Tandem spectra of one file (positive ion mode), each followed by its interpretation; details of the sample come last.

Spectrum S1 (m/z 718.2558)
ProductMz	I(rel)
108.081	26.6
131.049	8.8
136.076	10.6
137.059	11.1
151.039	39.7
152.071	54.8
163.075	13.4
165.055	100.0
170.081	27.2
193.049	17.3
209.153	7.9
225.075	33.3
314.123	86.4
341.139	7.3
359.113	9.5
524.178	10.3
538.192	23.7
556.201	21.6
Ion formula C31H44NO18+; adduct and structure open. RT = 115 s.
Peak assignments: 556.201 = C25H34NO13+ loss of C6H10O5 | 538.192 = C25H32NO12+ loss of C6H12O6 | 524.178 = C24H30NO12+ loss of C7H14O6 | 359.113 = C19H19O7+ | 341.139 = C20H21O5+ | 314.123 = C14H20NO7+ | 225.075 = C11H13O5+ | 209.153 = C13H21O2+ | 193.049 = C10H9O4+ | 170.081 = C8H12NO3+ | 165.055 = C9H9O3+ | 163.075 = C10H11O2+ | 152.071 = C8H10NO2+ | 151.039 = C8H7O3+ | 137.059 = C8H9O2+ | 131.049 = C9H7O+

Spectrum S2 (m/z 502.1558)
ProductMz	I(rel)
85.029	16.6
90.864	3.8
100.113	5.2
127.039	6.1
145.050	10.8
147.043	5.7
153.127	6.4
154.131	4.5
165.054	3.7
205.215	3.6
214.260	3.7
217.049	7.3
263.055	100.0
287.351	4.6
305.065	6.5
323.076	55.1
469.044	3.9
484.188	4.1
Ion C21H28NO13+, likely [M+NH4]+ of C21H24O13; structure open. Likely class: Organooxygen compounds. RT = 208 s.
Peak assignments: 323.076 = C15H15O8+ loss of C6H13NO5 | 305.065 = C15H13O7+ loss of C6H15NO6 | 263.055 = C13H11O6+ | 217.049 = C12H9O4+ | 153.127 = C10H17O+ | 147.043 = C9H7O2+ | 145.050 = C6H9O4+ | 127.039 = C6H7O3+ | 85.029 = C4H5O2+
Ranked candidates for C21H24O13 [M+NH4]+: O=C1CC(c2ccc(O)cc2)C2(O1)C(=O)OC1C(OC3OC(CO)C(O)C(O)C3O)COC12O, p=0.07 | O=C1CC(c2ccc(O)cc2)C2(O1)C(=O)OC1C(O)COC12OC1OC(CO)C(O)C(O)C1O, p=0.04 | not listed, p=0.89

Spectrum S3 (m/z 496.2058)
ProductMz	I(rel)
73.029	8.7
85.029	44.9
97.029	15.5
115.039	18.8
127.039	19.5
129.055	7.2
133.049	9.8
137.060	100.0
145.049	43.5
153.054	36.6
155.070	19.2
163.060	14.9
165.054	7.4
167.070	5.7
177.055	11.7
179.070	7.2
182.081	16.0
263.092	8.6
Ion C20H34NO13+, likely [M+NH4]+ of C20H30O13; structure open. Likely class: Organooxygen compounds. RT = 115 s.
Peak assignments: 263.092 = C14H15O5+ | 182.081 = C9H12NO3+ | 179.070 = C10H11O3+ | 177.055 = C10H9O3+ | 167.070 = C9H11O3+ | 165.054 = C9H9O3+ | 163.060 = C6H11O5+ | 155.070 = C8H11O3+ | 153.054 = C8H9O3+ | 145.049 = C6H9O4+ | 137.060 = C8H9O2+ | 133.049 = C5H9O4+ | 129.055 = C6H9O3+ | 127.039 = C6H7O3+ | 115.039 = C5H7O3+ | 97.029 = C5H5O2+ | 85.029 = C4H5O2+ | 73.029 = C3H5O2+

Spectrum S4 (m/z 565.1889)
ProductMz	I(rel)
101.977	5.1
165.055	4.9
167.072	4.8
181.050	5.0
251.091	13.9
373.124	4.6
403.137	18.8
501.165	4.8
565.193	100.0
Unassigned. RT = 220 s

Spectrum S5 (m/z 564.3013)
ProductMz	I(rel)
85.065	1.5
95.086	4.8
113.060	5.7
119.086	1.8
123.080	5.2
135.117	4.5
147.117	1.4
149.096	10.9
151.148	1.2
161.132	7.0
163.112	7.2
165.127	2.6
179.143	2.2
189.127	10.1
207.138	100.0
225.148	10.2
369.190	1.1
Ion C26H46NO12+, likely [M+NH4]+ of C26H42O12; structure open. RT = 230 s.
Peak assignments: 225.148 = C13H21O3+ | 207.138 = C13H19O2+ | 189.127 = C13H17O+ | 163.112 = C11H15O+ | 161.132 = C12H17+ | 149.096 = C10H13O+ | 135.117 = C10H15+ | 123.080 = C8H11O+ | 113.060 = C6H9O2+ | 95.086 = C7H11+

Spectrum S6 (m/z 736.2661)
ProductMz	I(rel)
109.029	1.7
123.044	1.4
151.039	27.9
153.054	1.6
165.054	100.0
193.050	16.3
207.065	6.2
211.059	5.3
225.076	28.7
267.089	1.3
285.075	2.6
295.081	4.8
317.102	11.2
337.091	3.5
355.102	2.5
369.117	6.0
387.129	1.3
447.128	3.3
Ion C31H46NO19+, likely [M+NH4]+ of C31H42O19; structure open. RT = 231 s.
Peak assignments: 369.117 = C17H21O9+ | 317.102 = C17H17O6+ | 295.081 = C14H15O7+ | 225.076 = C11H13O5+ | 211.059 = C10H11O5+ | 207.065 = C11H11O4+ | 193.050 = C10H9O4+ | 165.054 = C9H9O3+ | 151.039 = C8H7O3+

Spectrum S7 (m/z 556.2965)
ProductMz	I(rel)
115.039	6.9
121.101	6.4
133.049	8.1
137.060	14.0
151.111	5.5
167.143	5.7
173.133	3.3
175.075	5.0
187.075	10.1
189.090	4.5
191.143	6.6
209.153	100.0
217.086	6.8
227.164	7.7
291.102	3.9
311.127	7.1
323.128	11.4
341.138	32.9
Ion C24H46NO13+, likely [M+NH4]+ of C24H42O13; structure open. RT = 204 s.
Peak assignments: 227.164 = C13H23O3+ | 217.086 = C13H13O3+ | 209.153 = C13H21O2+ | 191.143 = C13H19O+ | 189.090 = C12H13O2+ | 187.075 = C12H11O2+ | 175.075 = C11H11O2+ | 167.143 = C11H19O+ | 151.111 = C10H15O+ | 137.060 = C8H9O2+ | 133.049 = C5H9O4+ | 121.101 = C9H13+ | 115.039 = C5H7O3+

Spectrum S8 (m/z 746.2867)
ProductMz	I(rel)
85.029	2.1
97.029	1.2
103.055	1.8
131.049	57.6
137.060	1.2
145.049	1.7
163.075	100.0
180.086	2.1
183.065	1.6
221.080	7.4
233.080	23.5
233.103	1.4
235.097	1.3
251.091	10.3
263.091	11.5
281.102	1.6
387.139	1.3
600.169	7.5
Ion C33H48NO18+, likely [M+NH4]+ of C33H44O18; structure open. Likely class: Lignan glycosides. RT = 222 s.
Peak assignments: 263.091 = C14H15O5+ | 251.091 = C13H15O5+ | 233.080 = C13H13O4+ | 221.080 = C12H13O4+ | 163.075 = C10H11O2+ | 131.049 = C9H7O+

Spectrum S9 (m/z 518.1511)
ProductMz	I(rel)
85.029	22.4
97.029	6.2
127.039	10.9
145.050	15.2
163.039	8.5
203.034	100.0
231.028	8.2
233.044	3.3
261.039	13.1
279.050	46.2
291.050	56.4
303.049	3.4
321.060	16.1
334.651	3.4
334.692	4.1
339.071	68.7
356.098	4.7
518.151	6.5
Ion C21H28NO14+, likely [M+NH4]+ of C21H24O14; structure open. RT = 200 s.
Peak assignments: 518.151 = precursor | 356.098 = C15H18NO9+ loss of C6H10O5 | 339.071 = C15H15O9+ loss of C6H13NO5 | 321.060 = C15H13O8+ loss of C6H15NO6 | 291.050 = C14H11O7+ | 279.050 = C13H11O7+ | 261.039 = C13H9O6+ | 231.028 = C12H7O5+ | 203.034 = C11H7O4+ | 163.039 = C9H7O3+ | 145.050 = C6H9O4+ | 127.039 = C6H7O3+ | 97.029 = C5H5O2+ | 85.029 = C4H5O2+

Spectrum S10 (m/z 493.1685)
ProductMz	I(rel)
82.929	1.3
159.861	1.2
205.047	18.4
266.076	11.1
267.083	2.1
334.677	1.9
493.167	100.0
Ion C22H30NaO11+, likely [M+Na]+ of C22H30O11; structure open. RT = 212 s.
Peak assignments: 493.167 = precursor | 266.076 = C11H15NaO6+• | 205.047 = C9H10NaO4+
Ranked candidates for C22H30O11 [M+Na]+: COc1cc(C(O)C(CO)Oc2c(OC)cc(C(O)C(O)CO)cc2OC)cc(OC)c1O (in silico), p=0.18 | not listed, p=0.82

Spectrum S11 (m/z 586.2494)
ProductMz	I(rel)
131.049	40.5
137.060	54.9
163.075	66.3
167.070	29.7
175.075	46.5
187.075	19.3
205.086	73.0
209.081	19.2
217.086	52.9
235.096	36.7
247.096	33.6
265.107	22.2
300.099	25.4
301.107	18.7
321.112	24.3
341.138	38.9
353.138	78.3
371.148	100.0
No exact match. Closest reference: Olivil 4'-O-glucoside, COc1cc(C2OCC(O)(Cc3ccc(OC4OC(CO)C(O)C(O)C4O)c(OC)c3)C2CO)ccc1O ([M+NH4]+ 556.2389), shifted by +30.0106 (+CH2O). That gives C27H36O13 ([M+NH4]+). The scaffold is a hypothesis. RT = 228 s.
Peak assignments: 321.112 = C20H17O4+ | 300.099 = C17H16O5+• | 247.096 = C14H15O4+ | 235.096 = C13H15O4+ | 217.086 = C13H13O3+ | 209.081 = C11H13O4+ | 205.086 = C12H13O3+ | 187.075 = C12H11O2+ | 175.075 = C11H11O2+ | 167.070 = C9H11O3+ | 163.075 = C10H11O2+ | 137.060 = C8H9O2+ | 131.049 = C9H7O+

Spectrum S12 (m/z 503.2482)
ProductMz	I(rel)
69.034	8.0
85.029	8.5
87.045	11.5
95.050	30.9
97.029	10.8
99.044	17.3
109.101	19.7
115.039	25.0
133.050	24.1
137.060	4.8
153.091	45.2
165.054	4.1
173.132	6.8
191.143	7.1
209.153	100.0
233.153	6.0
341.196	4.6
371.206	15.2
Ion formula C24H39O11+; adduct and structure open. RT = 226 s.
Peak assignments: 371.206 = C19H31O7+ loss of C5H8O4 | 341.196 = C18H29O6+ loss of C6H10O5 | 233.153 = C15H21O2+ | 209.153 = C13H21O2+ | 191.143 = C13H19O+ | 173.132 = C13H17+ | 165.054 = C9H9O3+ | 153.091 = C9H13O2+ | 137.060 = C8H9O2+ | 133.050 = C5H9O4+ | 115.039 = C5H7O3+ | 109.101 = C8H13+ | 99.044 = C5H7O2+ | 97.029 = C5H5O2+ | 95.050 = C6H7O+ | 87.045 = C4H7O2+ | 85.029 = C4H5O2+ | 69.034 = C4H5O+

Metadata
Sample origin: Fraxinus pennsylvanica
Acquired on: Orbitrap Fusion
This injection: material: leaf; setting: botanical garden, adult live plants
Data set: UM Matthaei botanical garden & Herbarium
